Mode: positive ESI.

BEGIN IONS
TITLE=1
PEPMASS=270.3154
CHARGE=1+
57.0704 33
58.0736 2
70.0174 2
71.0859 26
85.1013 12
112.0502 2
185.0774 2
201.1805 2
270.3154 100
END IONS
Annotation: Composition C18H40N+; not identified further. Likely class: Organonitrogen compounds. Estimated probability 1.00. RT = 7.1 min.
Assigned peaks: 57.0704 = C4H9+ | 71.0859 = C5H11+ | 85.1013 = C6H13+ | 270.3154 = precursor

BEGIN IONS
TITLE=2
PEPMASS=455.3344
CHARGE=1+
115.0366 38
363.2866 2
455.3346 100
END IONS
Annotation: Ion C24H48NaO6+, likely [M+Na]+ of C24H48O6; structure open. Likely class: Fatty Acyls. Estimated probability 0.99. RT = 7.0 min.
Assigned peaks: 115.0366 = C3H8NaO3+ | 363.2866 = C21H40NaO3+ (loss of C3H8O3) | 455.3346 = precursor

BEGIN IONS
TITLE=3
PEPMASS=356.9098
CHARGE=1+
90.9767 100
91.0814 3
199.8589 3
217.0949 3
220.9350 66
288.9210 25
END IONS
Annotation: Not annotated. RT = 7.3 min

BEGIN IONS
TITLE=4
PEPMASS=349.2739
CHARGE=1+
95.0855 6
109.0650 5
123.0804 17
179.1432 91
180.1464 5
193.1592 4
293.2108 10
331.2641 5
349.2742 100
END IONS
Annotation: Composition C22H37O3+; not identified further. Estimated probability 1.00. RT = 7.0 min.
Assigned peaks: 95.0855 = C7H11+ | 109.0650 = C7H9O+ | 123.0804 = C8H11O+ | 179.1432 = C12H19O+ | 193.1592 = C13H21O+ | 293.2108 = C18H29O3+ (loss of C4H8) | 331.2641 = C22H35O2+ (loss of H2O) | 349.2742 = precursor

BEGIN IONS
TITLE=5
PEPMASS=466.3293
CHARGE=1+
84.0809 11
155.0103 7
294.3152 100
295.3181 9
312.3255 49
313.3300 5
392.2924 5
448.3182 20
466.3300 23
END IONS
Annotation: Ion C23H49NO6P+, likely [M+H]+ of C23H48NO6P; structure open. Likely class: Glycerophospholipids. Estimated probability 0.95. RT = 7.0 min.
Assigned peaks: 84.0809 = C5H10N+ | 155.0103 = C3H8O5P+ | 294.3152 = C20H40N+ | 312.3255 = C20H42NO+ | 392.2924 = C20H43NO4P+ (loss of C3H6O2) | 448.3182 = C23H47NO5P+ (loss of H2O) | 466.3300 = precursor

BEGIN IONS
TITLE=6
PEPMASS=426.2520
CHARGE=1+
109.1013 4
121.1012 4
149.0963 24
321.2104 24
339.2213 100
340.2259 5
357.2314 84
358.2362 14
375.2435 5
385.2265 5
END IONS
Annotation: Not annotated. RT = 7.0 min

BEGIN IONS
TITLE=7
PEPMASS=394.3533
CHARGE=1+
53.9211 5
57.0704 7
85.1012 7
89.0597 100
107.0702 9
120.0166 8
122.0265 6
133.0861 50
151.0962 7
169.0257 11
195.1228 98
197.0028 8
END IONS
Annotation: Ion C21H48NO5+, likely [M+NH4]+ of C21H44O5; structure open. Estimated probability 0.96. RT = 7.4 min.
Ranked candidates for C21H44O5 [M+NH4]+: 2-[2-[2-(2-tridecoxyethoxy)ethoxy]ethoxy]ethanol, CCCCCCCCCCCCCOCCOCCOCCOCCO: 13% | 2-[2-[2-(2-tridecan-7-yloxyethoxy)ethoxy]ethoxy]ethanol, CCCCCCC(CCCCCC)OCCOCCOCCOCCO: 6% | CCCCCCCCCCCC(C)OCCOCCOCCOCCO (in silico): 4% | none of these: 77%
Assigned peaks: 57.0704 = C4H9+ | 85.1012 = C6H13+ | 107.0702 = C4H11O3+ | 151.0962 = C6H15O4+ | 195.1228 = C8H19O5+

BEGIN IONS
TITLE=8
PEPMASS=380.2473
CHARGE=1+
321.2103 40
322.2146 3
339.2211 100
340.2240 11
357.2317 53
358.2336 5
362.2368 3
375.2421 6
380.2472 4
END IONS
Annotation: Unknown. RT = 6.9 min

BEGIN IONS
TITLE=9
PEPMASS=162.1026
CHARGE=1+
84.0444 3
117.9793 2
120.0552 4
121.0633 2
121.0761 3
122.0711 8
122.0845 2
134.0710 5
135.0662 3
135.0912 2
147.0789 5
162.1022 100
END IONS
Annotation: Best ion formula, uncertain: C9H12N3+. Estimated probability 0.88. RT = 7.2 min.
Assigned peaks: 120.0552 = C6H6N3+ (loss of C3H6) | 121.0633 = C6H7N3+• | 121.0761 = C7H9N2+ (loss of C2H3N) | 122.0711 = C6H8N3+ (loss of C3H4) | 122.0845 = C7H10N2+• | 134.0710 = C7H8N3+ (loss of C2H4) | 135.0912 = C8H11N2+ (loss of HCN) | 147.0789 = C8H9N3+• | 162.1022 = precursor

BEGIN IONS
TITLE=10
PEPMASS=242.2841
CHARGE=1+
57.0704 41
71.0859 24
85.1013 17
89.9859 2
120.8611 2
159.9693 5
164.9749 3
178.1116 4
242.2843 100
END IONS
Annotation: Composition C16H36N+; not identified further. Estimated probability 1.00. RT = 7.1 min.
Assigned peaks: 57.0704 = C4H9+ | 71.0859 = C5H11+ | 85.1013 = C6H13+ | 242.2843 = precursor

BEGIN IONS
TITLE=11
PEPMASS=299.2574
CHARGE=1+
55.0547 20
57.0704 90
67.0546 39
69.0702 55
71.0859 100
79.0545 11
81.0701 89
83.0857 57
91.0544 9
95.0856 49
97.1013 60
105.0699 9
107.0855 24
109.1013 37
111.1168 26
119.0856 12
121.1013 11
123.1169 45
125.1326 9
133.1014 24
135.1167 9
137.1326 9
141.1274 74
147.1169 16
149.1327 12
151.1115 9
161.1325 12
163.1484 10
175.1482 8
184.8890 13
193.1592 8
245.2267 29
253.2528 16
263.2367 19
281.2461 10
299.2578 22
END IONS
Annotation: Composition C18H35O3+; not identified further. Likely class: Fatty Acyls. Estimated probability 1.00. RT = 7.1 min.
Assigned peaks: 55.0547 = C4H7+ | 57.0704 = C4H9+ | 67.0546 = C5H7+ | 69.0702 = C5H9+ | 71.0859 = C5H11+ | 79.0545 = C6H7+ | 81.0701 = C6H9+ | 83.0857 = C6H11+ | 91.0544 = C7H7+ | 95.0856 = C7H11+ | 97.1013 = C7H13+ | 105.0699 = C8H9+ | 107.0855 = C8H11+ | 109.1013 = C8H13+ | 111.1168 = C8H15+ | 119.0856 = C9H11+ | 121.1013 = C9H13+ | 123.1169 = C9H15+ | 125.1326 = C9H17+ | 133.1014 = C10H13+ | 135.1167 = C10H15+ | 137.1326 = C10H17+ | 141.1274 = C9H17O+ | 147.1169 = C11H15+ | 149.1327 = C11H17+ | 151.1115 = C10H15O+ | 161.1325 = C12H17+ | 163.1484 = C12H19+ | 245.2267 = C18H29+ (loss of 3 H2O) | 253.2528 = C17H33O+ (loss of CH2O2) | 263.2367 = C18H31O+ (loss of 2 H2O) | 299.2578 = precursor

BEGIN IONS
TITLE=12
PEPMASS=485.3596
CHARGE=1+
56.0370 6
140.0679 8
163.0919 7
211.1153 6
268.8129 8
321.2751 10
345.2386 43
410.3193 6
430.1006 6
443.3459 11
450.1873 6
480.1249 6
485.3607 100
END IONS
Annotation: Unknown. RT = 7.1 min

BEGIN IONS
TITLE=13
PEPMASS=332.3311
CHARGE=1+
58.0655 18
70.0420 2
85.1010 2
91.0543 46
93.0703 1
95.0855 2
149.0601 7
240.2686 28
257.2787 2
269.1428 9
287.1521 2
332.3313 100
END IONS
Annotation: Benzyl-dimethyl-tetradecylammonium, CCCCCCCCCCCCCC[N+](C)(C)Cc1ccccc1 or a close isomer (C23H42N, [M]+). Estimated probability 0.93. RT = 6.9 min.
Ranked candidates for C23H42N [M]+: Benzyl-dimethyl-tetradecylammonium, CCCCCCCCCCCCCC[N+](C)(C)Cc1ccccc1: 93% | none of these: 7%
Assigned peaks: 58.0655 = C3H8N+ | 91.0543 = C7H7+ | 95.0855 = C7H11+ | 240.2686 = C16H34N+ (loss of C7H8) | 332.3313 = precursor

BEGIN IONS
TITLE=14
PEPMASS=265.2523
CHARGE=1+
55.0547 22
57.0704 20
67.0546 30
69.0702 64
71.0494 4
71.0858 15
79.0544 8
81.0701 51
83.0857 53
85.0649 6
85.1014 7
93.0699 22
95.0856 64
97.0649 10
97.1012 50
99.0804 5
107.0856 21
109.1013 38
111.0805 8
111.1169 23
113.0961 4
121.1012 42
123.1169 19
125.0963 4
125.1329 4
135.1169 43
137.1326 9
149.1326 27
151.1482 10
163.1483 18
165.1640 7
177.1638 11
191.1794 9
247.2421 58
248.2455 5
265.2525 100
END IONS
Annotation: Composition C18H33O+; not identified further. Likely class: Fatty Acyls. Estimated probability 1.00. RT = 6.9 min.
Assigned peaks: 55.0547 = C4H7+ | 57.0704 = C4H9+ | 67.0546 = C5H7+ | 69.0702 = C5H9+ | 71.0494 = C4H7O+ | 71.0858 = C5H11+ | 79.0544 = C6H7+ | 81.0701 = C6H9+ | 83.0857 = C6H11+ | 85.0649 = C5H9O+ | 85.1014 = C6H13+ | 93.0699 = C7H9+ | 95.0856 = C7H11+ | 97.0649 = C6H9O+ | 97.1012 = C7H13+ | 99.0804 = C6H11O+ | 107.0856 = C8H11+ | 109.1013 = C8H13+ | 111.0805 = C7H11O+ | 111.1169 = C8H15+ | 113.0961 = C7H13O+ | 121.1012 = C9H13+ | 123.1169 = C9H15+ | 125.0963 = C8H13O+ | 125.1329 = C9H17+ | 135.1169 = C10H15+ | 137.1326 = C10H17+ | 149.1326 = C11H17+ | 151.1482 = C11H19+ | 163.1483 = C12H19+ | 165.1640 = C12H21+ | 177.1638 = C13H21+ (loss of C5H12O) | 191.1794 = C14H23+ (loss of C4H10O) | 247.2421 = C18H31+ (loss of H2O) | 265.2525 = precursor

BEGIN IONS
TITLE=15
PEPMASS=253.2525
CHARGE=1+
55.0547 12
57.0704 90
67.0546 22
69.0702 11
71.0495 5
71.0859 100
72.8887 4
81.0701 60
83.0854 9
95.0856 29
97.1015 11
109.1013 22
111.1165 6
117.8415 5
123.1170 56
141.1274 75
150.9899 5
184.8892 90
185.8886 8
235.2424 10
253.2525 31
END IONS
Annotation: Composition C17H33O+; not identified further. Likely class: Fatty Acyls. Estimated probability 1.00. RT = 7.1 min.
Assigned peaks: 55.0547 = C4H7+ | 57.0704 = C4H9+ | 67.0546 = C5H7+ | 69.0702 = C5H9+ | 71.0495 = C4H7O+ | 71.0859 = C5H11+ | 81.0701 = C6H9+ | 83.0854 = C6H11+ | 95.0856 = C7H11+ | 97.1015 = C7H13+ | 109.1013 = C8H13+ | 111.1165 = C8H15+ | 123.1170 = C9H15+ | 141.1274 = C9H17O+ | 235.2424 = C17H31+ (loss of H2O) | 253.2525 = precursor

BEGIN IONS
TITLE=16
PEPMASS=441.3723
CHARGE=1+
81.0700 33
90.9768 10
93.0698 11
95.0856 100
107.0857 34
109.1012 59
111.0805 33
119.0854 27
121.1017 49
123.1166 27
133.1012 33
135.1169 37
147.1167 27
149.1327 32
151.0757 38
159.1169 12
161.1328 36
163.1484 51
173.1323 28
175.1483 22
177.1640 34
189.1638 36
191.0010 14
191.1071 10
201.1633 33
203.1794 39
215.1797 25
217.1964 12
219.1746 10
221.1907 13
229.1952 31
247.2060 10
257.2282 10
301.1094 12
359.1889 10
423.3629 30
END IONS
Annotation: Composition C30H49O2+; not identified further. Estimated probability 1.00. RT = 7.0 min.
Assigned peaks: 81.0700 = C6H9+ | 93.0698 = C7H9+ | 95.0856 = C7H11+ | 107.0857 = C8H11+ | 109.1012 = C8H13+ | 111.0805 = C7H11O+ | 119.0854 = C9H11+ | 121.1017 = C9H13+ | 123.1166 = C9H15+ | 133.1012 = C10H13+ | 135.1169 = C10H15+ | 147.1167 = C11H15+ | 149.1327 = C11H17+ | 151.0757 = C9H11O2+ | 159.1169 = C12H15+ | 161.1328 = C12H17+ | 163.1484 = C12H19+ | 173.1323 = C13H17+ | 175.1483 = C13H19+ | 177.1640 = C13H21+ | 189.1638 = C14H21+ | 191.1071 = C12H15O2+ | 201.1633 = C15H21+ | 203.1794 = C15H23+ | 215.1797 = C16H23+ | 219.1746 = C15H23O+ | 221.1907 = C15H25O+ | 229.1952 = C17H25+ | 247.2060 = C17H27O+ | 423.3629 = C30H47O+ (loss of H2O)

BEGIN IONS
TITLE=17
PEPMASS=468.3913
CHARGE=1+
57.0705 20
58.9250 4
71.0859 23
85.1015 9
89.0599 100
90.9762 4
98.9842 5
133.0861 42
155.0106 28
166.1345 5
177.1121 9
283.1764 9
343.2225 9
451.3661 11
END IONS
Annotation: Ion C24H54NO7+, likely [M+NH4]+ of C24H50O7; structure open. Likely class: Organooxygen compounds. Estimated probability 0.94. RT = 7.1 min.
Ranked candidates for C24H50O7 [M+NH4]+: Hexaethylene glycol monododecyl ether, CCCCCCCCCCCCOCCOCCOCCOCCOCCOCCO: 50% | none of these: 50%
Assigned peaks: 57.0705 = C4H9+ | 71.0859 = C5H11+ | 85.1015 = C6H13+ | 283.1764 = C12H27O7+

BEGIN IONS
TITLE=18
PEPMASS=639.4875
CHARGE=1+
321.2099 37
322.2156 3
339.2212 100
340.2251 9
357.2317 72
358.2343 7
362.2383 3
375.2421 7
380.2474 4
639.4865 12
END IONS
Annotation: Unknown. RT = 6.9 min
